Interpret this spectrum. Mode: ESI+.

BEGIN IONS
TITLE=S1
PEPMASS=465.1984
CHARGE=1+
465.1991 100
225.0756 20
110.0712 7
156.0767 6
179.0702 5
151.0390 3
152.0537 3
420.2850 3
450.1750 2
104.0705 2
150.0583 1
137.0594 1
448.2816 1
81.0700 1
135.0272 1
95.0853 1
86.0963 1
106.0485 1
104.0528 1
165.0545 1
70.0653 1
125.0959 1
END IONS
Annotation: Ion C24H30N2NaO6+, likely [M+Na]+ of C24H30N2O6; structure open. Class: Cinnamic acids and derivatives. This ion alone may not settle the call. RT 181 s.
Assigned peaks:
- 70.0653: C4H8N+
- 81.0700: C6H9+
- 86.0963: C5H12N+
- 95.0853: C7H11+
- 104.0705: C4H10NO2+
- 125.0959: C8H13O+
- 137.0594: C8H9O2+
- 151.0390: C8H7O3+
- 165.0545: C9H9O3+
- 179.0702: C10H11O3+
- 225.0756: C11H13O5+
- 465.1991: C24H30N2NaO6+ precursor

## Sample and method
Source: Mus musculus
Mass spectrometer: Q Exactive
Preparation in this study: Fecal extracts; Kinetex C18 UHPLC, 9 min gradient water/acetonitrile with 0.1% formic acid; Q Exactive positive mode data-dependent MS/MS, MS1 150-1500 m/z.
Method: C18 UHPLC, Q Exactive, positive mode
Material: feces
Strain: C57BL/6N
Dataset: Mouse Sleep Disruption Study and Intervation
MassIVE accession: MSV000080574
